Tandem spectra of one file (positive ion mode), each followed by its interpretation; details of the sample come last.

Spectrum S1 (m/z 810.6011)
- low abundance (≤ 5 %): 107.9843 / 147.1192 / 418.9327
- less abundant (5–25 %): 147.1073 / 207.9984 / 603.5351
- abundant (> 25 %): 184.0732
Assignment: Fragments are those of a phosphatidylcholine. Mass fits PC 38:4, C46H84NO8P, as [M+H]+. tR 12.0 min.
Annotated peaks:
  603.5351: C39H71O4+
  184.0732: C5H15NO4P+

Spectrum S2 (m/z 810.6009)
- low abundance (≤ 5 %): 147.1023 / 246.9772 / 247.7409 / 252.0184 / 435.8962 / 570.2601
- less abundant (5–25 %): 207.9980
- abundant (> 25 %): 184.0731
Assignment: Fragments are those of a phosphatidylcholine. Mass fits PC 38:4, C46H84NO8P, as [M+H]+. tR 12.0 min.
Annotated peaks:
  184.0731: C5H15NO4P+

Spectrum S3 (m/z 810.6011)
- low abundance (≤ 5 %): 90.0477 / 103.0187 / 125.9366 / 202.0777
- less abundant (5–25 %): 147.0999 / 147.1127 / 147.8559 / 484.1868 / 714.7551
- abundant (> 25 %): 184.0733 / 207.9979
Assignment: phosphatidylcholine; PC 38:4; C46H84NO8P; [M+H]+. tR 12.1 min.
Annotated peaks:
  184.0733: C5H15NO4P+

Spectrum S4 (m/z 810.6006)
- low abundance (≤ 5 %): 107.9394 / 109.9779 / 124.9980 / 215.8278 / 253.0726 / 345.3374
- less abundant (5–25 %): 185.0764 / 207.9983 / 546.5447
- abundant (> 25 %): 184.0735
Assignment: Lipid: PC 38:4 (C46H84NO8P, [M+H]+). Sum composition; the individual chains are not resolved. tR 11.9 min.
Annotated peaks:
  184.0735: C5H15NO4P+

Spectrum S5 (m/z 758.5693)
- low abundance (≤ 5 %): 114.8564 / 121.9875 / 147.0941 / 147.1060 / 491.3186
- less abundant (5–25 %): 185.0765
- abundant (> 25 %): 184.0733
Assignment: phosphatidylcholine; PC 34:2; C42H80NO8P; [M+H]+. tR 11.8 min.
Annotated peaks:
  184.0733: C5H15NO4P+

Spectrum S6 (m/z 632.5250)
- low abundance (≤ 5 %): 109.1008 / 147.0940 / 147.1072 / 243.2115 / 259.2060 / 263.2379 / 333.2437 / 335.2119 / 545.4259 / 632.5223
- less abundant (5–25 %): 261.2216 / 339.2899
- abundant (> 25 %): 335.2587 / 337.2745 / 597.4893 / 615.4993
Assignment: diacylglycerol; DG 18:2_18:3; C39H66O5; [M+NH4]+. Double-bond positions are not determined. tR 11.7 min.
Annotated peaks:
  632.5223: C39H70NO5+ (precursor)
  261.2216: C18H29O+

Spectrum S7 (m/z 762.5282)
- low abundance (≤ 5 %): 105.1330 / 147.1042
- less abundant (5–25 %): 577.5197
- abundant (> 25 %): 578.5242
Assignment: Ion formula C40H77NO10P+; adduct and structure open. Likely class: Glycerophospholipids. tR 12.0 min.
Annotated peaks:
  577.5197: C37H69O4+ loss of C3H8NO6P

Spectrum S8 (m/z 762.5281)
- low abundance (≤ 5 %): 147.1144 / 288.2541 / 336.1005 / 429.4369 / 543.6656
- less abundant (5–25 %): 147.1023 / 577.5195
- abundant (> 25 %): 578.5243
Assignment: Ion formula C40H77NO10P+; adduct and structure open. Likely class: Glycerophospholipids. tR 12.1 min.
Annotated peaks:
  577.5195: C37H69O4+ loss of C3H8NO6P

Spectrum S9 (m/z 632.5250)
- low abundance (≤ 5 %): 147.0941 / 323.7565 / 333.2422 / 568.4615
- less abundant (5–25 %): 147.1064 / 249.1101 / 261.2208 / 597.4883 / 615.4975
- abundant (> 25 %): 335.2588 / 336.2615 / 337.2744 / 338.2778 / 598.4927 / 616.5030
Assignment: Head-group and chain ions give diacylglycerol: DG 18:2_18:3, C39H66O5, [M+NH4]+. tR 11.7 min.
Annotated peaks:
  615.4975: C39H67O5+ loss of NH3
  598.4927: C39H66O4+•
  597.4883: C39H65O4+ loss of H2O + NH3
  333.2422: C21H33O3+
  261.2208: C18H29O+

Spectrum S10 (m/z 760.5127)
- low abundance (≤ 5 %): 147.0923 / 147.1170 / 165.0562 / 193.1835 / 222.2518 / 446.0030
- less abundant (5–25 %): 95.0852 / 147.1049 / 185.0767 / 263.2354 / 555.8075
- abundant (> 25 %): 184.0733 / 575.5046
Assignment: Level 3: PS 34:2 | C40H74NO10P | [M+H]+. tR 12.0 min.
Annotated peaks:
  147.1170: C11H15+
  95.0852: C7H11+

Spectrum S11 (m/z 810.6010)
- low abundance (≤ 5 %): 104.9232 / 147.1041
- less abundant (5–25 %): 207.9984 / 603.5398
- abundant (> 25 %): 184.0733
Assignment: phosphatidylcholine; PC 38:4; C46H84NO8P; [M+H]+. tR 12.1 min.
Annotated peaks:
  184.0733: C5H15NO4P+

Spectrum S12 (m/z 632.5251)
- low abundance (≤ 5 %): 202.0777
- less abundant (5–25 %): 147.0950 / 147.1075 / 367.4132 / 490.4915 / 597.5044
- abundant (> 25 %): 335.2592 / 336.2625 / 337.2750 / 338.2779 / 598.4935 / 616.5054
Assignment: Ion formula C39H70NO5+; adduct and structure open. Likely class: Glycerolipids. tR 11.7 min.
Annotated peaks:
  616.5054: C39H68O5+•
  598.4935: C39H66O4+•
  337.2750: C24H35N+•
  335.2592: C24H33N+•

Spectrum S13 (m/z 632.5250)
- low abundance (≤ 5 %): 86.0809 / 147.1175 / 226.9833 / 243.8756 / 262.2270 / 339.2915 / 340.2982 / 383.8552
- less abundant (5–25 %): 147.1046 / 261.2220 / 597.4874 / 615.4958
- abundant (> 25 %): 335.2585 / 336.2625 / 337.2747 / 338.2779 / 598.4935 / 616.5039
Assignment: Ion formula C39H70NO5+; adduct and structure open. Likely class: Glycerolipids. tR 11.7 min.
Annotated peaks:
  616.5039: C39H68O5+•
  615.4958: C39H67O5+ loss of NH3
  598.4935: C39H66O4+•
  597.4874: C39H65O4+ loss of H2O + NH3
  337.2747: C24H35N+•

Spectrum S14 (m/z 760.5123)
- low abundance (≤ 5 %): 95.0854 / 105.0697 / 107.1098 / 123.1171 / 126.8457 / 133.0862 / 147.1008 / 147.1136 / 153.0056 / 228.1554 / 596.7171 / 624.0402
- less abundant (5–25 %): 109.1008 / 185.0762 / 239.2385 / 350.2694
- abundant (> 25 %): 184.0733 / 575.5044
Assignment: Level 3: PS 34:2 | C40H74NO10P | [M+H]+. tR 11.9 min.
Annotated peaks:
  109.1008: C8H13+

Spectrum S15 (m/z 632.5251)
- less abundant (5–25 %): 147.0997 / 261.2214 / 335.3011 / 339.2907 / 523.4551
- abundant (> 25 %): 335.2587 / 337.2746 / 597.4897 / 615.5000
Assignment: Fragments are those of a diacylglycerol. Mass fits DG 18:2_18:3, C39H66O5, as [M+NH4]+. tR 11.7 min.
Annotated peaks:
  261.2214: C18H29O+

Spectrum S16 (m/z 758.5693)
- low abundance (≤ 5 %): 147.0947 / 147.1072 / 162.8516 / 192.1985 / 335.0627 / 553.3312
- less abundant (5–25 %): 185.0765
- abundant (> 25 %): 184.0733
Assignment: Fragments are those of a phosphatidylcholine. Mass fits PC 34:2, C42H80NO8P, as [M+H]+. tR 11.9 min.
Annotated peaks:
  184.0733: C5H15NO4P+

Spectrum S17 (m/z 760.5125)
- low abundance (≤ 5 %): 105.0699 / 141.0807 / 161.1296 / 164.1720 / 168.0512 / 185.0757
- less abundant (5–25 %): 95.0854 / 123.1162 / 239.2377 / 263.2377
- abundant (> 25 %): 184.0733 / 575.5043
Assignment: phosphatidylserine; PS 34:2; C40H74NO10P; [M+H]+. tR 12.0 min.
Annotated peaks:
  123.1162: C9H15+
  105.0699: C8H9+
  95.0854: C7H11+

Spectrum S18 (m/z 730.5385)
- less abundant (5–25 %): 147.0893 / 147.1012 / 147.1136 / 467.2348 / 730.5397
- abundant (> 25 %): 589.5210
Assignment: PE 35:2, C40H76NO8P, [M+H]+; phosphatidylethanolamine by its class-specific fragments. tR 12.0 min.
Annotated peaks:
  730.5397: C40H77NO8P+ (precursor)
  147.1012: C7H15O3+

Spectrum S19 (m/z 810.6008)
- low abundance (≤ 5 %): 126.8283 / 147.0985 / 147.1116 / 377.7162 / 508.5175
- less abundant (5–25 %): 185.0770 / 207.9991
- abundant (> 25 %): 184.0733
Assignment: phosphatidylcholine; PC 38:4; C46H84NO8P; [M+H]+. tR 11.9 min.
Annotated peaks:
  184.0733: C5H15NO4P+

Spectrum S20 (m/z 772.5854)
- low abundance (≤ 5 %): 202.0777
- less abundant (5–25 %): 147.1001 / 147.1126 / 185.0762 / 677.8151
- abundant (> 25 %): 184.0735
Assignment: Ion formula C43H83NO8P+; adduct and structure open. Likely class: Glycerophospholipids. tR 12.2 min.
Annotated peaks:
  184.0735: C5H15NO4P+

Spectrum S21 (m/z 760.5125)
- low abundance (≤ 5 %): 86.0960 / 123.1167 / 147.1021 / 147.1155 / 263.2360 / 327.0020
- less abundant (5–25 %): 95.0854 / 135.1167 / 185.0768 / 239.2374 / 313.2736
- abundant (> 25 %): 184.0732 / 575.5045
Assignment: Lipid: PS 34:2 (C40H74NO10P, [M+H]+). tR 11.7 min.
Annotated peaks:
  313.2736: C19H37O3+
  263.2360: C18H31O+
  239.2374: C16H31O+
  147.1021: C7H15O3+
  135.1167: C10H15+
  123.1167: C9H15+
  95.0854: C7H11+

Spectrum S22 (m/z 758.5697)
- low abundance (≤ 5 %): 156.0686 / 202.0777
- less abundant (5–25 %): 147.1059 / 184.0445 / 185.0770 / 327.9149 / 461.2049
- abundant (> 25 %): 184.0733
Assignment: PC 34:2, C42H80NO8P, [M+H]+; phosphatidylcholine by its class-specific fragments. tR 12.1 min.
Annotated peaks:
  184.0733: C5H15NO4P+

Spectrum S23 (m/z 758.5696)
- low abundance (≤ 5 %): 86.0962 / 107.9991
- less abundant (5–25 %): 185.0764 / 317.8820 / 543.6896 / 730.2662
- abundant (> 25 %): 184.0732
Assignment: [M+H]+ of PC 34:2, C42H80NO8P (rule-based lipid annotation). tR 12.1 min.
Annotated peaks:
  184.0732: C5H15NO4P+

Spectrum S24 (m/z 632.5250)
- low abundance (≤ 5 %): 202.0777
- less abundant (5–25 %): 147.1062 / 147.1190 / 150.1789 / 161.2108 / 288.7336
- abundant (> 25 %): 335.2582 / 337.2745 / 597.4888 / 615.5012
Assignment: diacylglycerol; DG 18:2_18:3; C39H66O5; [M+NH4]+. Double-bond positions are not determined. tR 11.8 min.
Annotated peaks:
  335.2582: C21H35O3+

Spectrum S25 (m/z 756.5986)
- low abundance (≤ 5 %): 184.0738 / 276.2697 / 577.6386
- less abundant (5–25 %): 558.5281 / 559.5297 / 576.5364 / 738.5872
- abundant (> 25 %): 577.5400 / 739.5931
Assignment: Lipid HexCer 37:2;O3 (C43H81NO9, [M+H]+); chains and positions are not fixed. tR 11.7 min.
Annotated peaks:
  739.5931: C43H81NO8+•
  738.5872: C43H80NO8+ loss of H2O
  559.5297: C34H71O5+ loss of C9H11NO4

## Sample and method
Mass spectrometer: Orbitrap ID-X
Run type: pooled QC
Method: reverse phase, positive mode, MS/MS without DDA, Orbitrap ID-X
Study: Komagataella phaffii lipids RP IDX
Tags: yeast, RP, lipids
